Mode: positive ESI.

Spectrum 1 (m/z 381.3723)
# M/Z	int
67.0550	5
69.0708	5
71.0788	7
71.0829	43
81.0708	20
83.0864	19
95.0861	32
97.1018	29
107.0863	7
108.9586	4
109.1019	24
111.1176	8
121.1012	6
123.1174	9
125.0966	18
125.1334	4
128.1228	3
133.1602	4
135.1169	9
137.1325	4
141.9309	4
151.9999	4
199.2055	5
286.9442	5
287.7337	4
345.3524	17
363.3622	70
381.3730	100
Ion formula C25H49O2+; adduct and structure open. Observed at 15.1 min.
Peak formulas, by exact mass: 67.0550 C5H7+ | 69.0708 C5H9+ | 81.0708 C6H9+ | 83.0864 C6H11+ | 95.0861 C7H11+ | 97.1018 C7H13+ | 107.0863 C8H11+ | 109.1019 C8H13+ | 111.1176 C8H15+ | 121.1012 C9H13+ | 123.1174 C9H15+ | 125.0966 C8H13O+ | 125.1334 C9H17+ | 135.1169 C10H15+ | 137.1325 C10H17+ | 199.2055 C13H27O+ | 345.3524 C25H45+ loss of 2 H2O | 363.3622 C25H47O+ loss of H2O | 381.3730 C25H49O2+ (precursor)

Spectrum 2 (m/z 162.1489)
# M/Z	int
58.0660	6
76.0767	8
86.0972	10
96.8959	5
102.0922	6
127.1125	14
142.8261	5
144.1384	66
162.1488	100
Ion formula C8H20NO2+; adduct and structure open. Observed at 15.2 min.
Peak formulas, by exact mass: 58.0660 C3H8N+ | 76.0767 C3H10NO+ loss of C5H10O | 86.0972 C5H12N+ loss of C3H8O2 | 102.0922 C5H12NO+ loss of C3H8O | 127.1125 C8H15O+ loss of H2O + NH3 | 144.1384 C8H18NO+ loss of H2O | 162.1488 C8H20NO2+ (precursor)

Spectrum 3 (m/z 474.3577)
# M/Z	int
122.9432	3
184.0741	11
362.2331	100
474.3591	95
Ion formula C29H48NO4+; adduct and structure open. Likely class: Quinolines and derivatives. Observed at 15.2 min.
Peak formulas, by exact mass: 362.2331 C21H32NO4+ | 474.3591 C29H48NO4+ (precursor)

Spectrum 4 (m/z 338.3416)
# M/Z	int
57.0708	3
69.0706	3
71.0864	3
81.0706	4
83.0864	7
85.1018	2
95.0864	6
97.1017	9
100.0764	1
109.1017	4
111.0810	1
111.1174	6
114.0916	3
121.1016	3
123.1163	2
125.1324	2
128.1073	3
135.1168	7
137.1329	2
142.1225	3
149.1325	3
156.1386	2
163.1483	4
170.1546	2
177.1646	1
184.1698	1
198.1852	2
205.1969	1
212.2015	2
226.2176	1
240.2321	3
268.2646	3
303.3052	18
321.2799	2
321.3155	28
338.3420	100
Ion formula C22H44NO+; adduct and structure open. Likely class: Fatty Acyls. Observed at 15.3 min.
Peak formulas, by exact mass: 57.0708 C4H9+ | 69.0706 C5H9+ | 71.0864 C5H11+ | 81.0706 C6H9+ | 83.0864 C6H11+ | 85.1018 C6H13+ | 95.0864 C7H11+ | 97.1017 C7H13+ | 100.0764 C5H10NO+ | 109.1017 C8H13+ | 111.0810 C7H11O+ | 111.1174 C8H15+ | 114.0916 C6H12NO+ | 121.1016 C9H13+ | 123.1163 C9H15+ | 125.1324 C9H17+ | 128.1073 C7H14NO+ | 135.1168 C10H15+ | 137.1329 C10H17+ | 142.1225 C8H16NO+ | 149.1325 C11H17+ | 156.1386 C9H18NO+ | 163.1483 C12H19+ | 170.1546 C10H20NO+ | 177.1646 C13H21+ | 184.1698 C11H22NO+ | 198.1852 C12H24NO+ | 212.2015 C13H26NO+ | 226.2176 C14H28NO+ | 240.2321 C15H30NO+ loss of C7H14 | 268.2646 C17H34NO+ loss of C5H10 | 303.3052 C22H39+ loss of H2O + NH3 | 321.3155 C22H41O+ loss of NH3 | 338.3420 C22H44NO+ (precursor)

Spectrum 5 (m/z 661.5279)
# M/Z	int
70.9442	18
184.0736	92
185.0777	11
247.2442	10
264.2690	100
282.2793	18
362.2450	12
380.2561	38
SM 31:1;O2, C36H73N2O6P, [M+H]+; sphingomyelin by its class-specific fragments. Sum composition; the individual chains are not resolved. Observed at 15.4 min.
Peak formulas, by exact mass: 264.2690 C18H34N+ | 282.2793 C18H36NO+ | 362.2450 C18H37NO4P+ | 380.2561 C18H39NO5P+

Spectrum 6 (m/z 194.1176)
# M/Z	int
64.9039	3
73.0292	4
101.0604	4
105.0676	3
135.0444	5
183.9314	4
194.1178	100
Ion formula C11H16NO2+; adduct and structure open. Observed at 15.5 min.
Peak formulas, by exact mass: 73.0292 C3H5O2+ | 101.0604 C5H9O2+ loss of C6H7N | 135.0444 C8H7O2+ loss of C3H9N | 194.1178 C11H16NO2+ (precursor)

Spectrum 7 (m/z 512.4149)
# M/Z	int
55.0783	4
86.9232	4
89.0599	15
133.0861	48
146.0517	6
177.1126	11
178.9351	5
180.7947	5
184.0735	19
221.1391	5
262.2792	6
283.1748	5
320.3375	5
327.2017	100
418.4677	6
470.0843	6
Likely formula C26H54O8 ([M+NH4]+, ion C26H58NO8+). Likely class: Organooxygen compounds. Observed at 15.6 min.
Peak formulas, by exact mass: 89.0599 C4H9O2+ | 133.0861 C6H13O3+ | 177.1126 C8H17O4+ | 221.1391 C10H21O5+ | 283.1748 C12H27O7+ | 327.2017 C14H31O8+
Structure candidates for C26H54O8 [M+NH4]+, most likely first: Dodecylheptaglycol, CCCCCCCCCCCCOCCOCCOCCOCCOCCOCCOCCO, p=0.13 | CCCCCCCCCCC(C)OCCOCCOCCOCCOCCOCCOCCO (in silico), p=0.07 | CCCCCCCC(CCCC)OCCOCCOCCOCCOCCOCCOCCO, p=0.06 | something else, p=0.74

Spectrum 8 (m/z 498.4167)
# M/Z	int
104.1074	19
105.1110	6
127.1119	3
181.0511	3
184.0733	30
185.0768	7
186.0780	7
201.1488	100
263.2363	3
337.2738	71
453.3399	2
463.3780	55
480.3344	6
Ion formula C29H56NO5+; adduct and structure open. Likely class: Glycerolipids. Observed at 15.6 min.
Peak formulas, by exact mass: 201.1488 C11H21O3+ | 337.2738 C21H37O3+ | 463.3780 C29H51O4+ loss of H2O + NH3

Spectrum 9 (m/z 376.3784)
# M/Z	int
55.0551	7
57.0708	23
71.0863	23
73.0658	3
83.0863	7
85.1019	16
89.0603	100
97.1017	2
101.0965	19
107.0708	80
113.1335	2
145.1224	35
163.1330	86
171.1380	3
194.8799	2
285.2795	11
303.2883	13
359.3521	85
Likely formula C22H46O3 ([M+NH4]+, ion C22H50NO3+). Likely class: Organooxygen compounds. Observed at 15.7 min.
Peak formulas, by exact mass: 55.0551 C4H7+ | 57.0708 C4H9+ | 71.0863 C5H11+ | 83.0863 C6H11+ | 85.1019 C6H13+ | 101.0965 C6H13O+ | 107.0708 C4H11O3+ | 145.1224 C8H17O2+ | 163.1330 C8H19O3+ | 359.3521 C22H47O3+ loss of NH3
Structure candidates for C22H46O3 [M+NH4]+, most likely first: CCCCCCCCCCCCCCOCCOCCOCCCC (in silico), p=0.19 | 2-(2-octadecoxyethoxy)ethanol, CCCCCCCCCCCCCCCCCCOCCOCCO, p=0.11 | something else, p=0.70

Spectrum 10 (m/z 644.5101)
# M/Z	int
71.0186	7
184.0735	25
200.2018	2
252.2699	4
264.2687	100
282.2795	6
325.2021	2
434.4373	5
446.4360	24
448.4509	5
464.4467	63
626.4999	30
HexCer 18:1;O2/12:0, C36H69NO8, [M+H]+; hexosylceramide by its class-specific fragments. Observed at 15.7 min.
Peak formulas, by exact mass: 264.2687 C18H34N+ | 282.2795 C18H36NO+ | 434.4373 C29H56NO+ | 446.4360 C30H56NO+ | 448.4509 C30H58NO+ | 464.4467 C30H58NO2+ | 626.4999 C36H68NO7+ loss of H2O

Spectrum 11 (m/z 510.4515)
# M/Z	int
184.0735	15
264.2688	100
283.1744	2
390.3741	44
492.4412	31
Ion formula C31H60NO4+; adduct and structure open. Observed at 15.8 min.
Peak formulas, by exact mass: 264.2688 C18H34N+ | 390.3741 C26H48NO+ | 492.4412 C31H58NO3+ loss of H2O

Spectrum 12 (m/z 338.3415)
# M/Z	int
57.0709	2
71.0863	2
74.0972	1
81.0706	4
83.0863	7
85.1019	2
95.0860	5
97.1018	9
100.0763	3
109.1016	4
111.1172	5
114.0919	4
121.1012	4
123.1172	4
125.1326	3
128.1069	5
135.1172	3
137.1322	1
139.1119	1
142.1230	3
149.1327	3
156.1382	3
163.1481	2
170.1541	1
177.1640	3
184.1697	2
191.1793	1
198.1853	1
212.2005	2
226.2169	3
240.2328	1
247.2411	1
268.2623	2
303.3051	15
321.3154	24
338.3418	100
Likely formula C22H43NO ([M+H]+, ion C22H44NO+). Likely class: Fatty Acyls. Observed at 15.8 min.
Peak formulas, by exact mass: 57.0709 C4H9+ | 71.0863 C5H11+ | 74.0972 C4H12N+ | 81.0706 C6H9+ | 83.0863 C6H11+ | 85.1019 C6H13+ | 95.0860 C7H11+ | 97.1018 C7H13+ | 100.0763 C5H10NO+ | 109.1016 C8H13+ | 111.1172 C8H15+ | 114.0919 C6H12NO+ | 121.1012 C9H13+ | 123.1172 C9H15+ | 125.1326 C9H17+ | 128.1069 C7H14NO+ | 135.1172 C10H15+ | 137.1322 C10H17+ | 139.1119 C9H15O+ | 142.1230 C8H16NO+ | 149.1327 C11H17+ | 156.1382 C9H18NO+ | 163.1481 C12H19+ | 170.1541 C10H20NO+ | 177.1640 C13H21+ | 184.1697 C11H22NO+ | 198.1853 C12H24NO+ | 212.2005 C13H26NO+ | 226.2169 C14H28NO+ | 240.2328 C15H30NO+ loss of C7H14 | 303.3051 C22H39+ loss of H2O + NH3 | 321.3154 C22H41O+ loss of NH3 | 338.3418 C22H44NO+ (precursor)

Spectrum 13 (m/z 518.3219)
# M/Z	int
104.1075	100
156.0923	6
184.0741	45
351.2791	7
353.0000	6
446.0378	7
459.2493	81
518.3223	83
[M+Na]+ of LPC 16:0, C24H50NO7P. Observed at 15.9 min.
Peak formulas, by exact mass: 104.1075 C5H14NO+ | 459.2493 C21H41NaO7P+ loss of C3H9N | 518.3223 C24H50NNaO7P+ (precursor)

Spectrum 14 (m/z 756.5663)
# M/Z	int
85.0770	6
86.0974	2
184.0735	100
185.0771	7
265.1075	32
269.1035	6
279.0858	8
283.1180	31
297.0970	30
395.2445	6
Unknown. Observed at 16.0 min.

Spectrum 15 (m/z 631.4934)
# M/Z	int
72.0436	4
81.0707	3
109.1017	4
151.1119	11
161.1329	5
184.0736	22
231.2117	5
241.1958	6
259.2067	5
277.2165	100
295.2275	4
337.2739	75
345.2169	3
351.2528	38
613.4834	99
Tentative composition C39H67O6+. Another ion of the same compound would help confirm this. Observed at 16.1 min.
Peak formulas, by exact mass: 151.1119 C10H15O+ | 161.1329 C12H17+ | 231.2117 C17H27+ | 241.1958 C18H25+ | 259.2067 C18H27O+ | 277.2165 C18H29O2+ | 337.2739 C21H37O3+ | 351.2528 C21H35O4+ | 613.4834 C39H65O5+ loss of H2O

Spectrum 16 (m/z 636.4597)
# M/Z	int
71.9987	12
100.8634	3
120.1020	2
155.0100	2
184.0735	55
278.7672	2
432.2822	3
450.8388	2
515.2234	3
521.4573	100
PC 25:0, C33H66NO8P, [M+H]+; phosphatidylcholine by its class-specific fragments. Only the total of carbons and double bonds is known. Observed at 16.2 min.

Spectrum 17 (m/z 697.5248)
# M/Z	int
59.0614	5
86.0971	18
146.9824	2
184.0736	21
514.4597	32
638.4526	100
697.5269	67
[M+Na]+ of SM 32:1;O2, C37H75N2O6P. Observed at 16.2 min.
Peak formulas, by exact mass: 59.0614 C2H7N2+ | 86.0971 C5H12N+ | 514.4597 C32H61NNaO2+ | 638.4526 C34H66NNaO6P+ loss of C3H9N | 697.5269 C37H75N2NaO6P+ (precursor)

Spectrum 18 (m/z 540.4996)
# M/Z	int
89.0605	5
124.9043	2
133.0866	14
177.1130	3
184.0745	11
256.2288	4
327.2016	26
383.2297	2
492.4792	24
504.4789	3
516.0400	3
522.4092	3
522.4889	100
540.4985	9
Ion formula C33H66NO4+; adduct and structure open. Observed at 16.3 min.
Peak formulas, by exact mass: 492.4792 C32H62NO2+ loss of CH4O2 | 522.4889 C33H64NO3+ loss of H2O | 540.4985 C33H66NO4+ (precursor)

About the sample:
Instrument: Q Exactive
Preparation in this study: Mouse whole brain chloroform lipid extract diluted 3x; reverse phase LC, Q Exactive, positive electrospray, MS/MS with inclusion list at several collision energies.
Run type: standard
Material: lipid standard mix
Project: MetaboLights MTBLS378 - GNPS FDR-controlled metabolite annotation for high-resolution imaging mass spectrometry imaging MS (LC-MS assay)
Keywords: GNPS Metabolomics MetaboLights
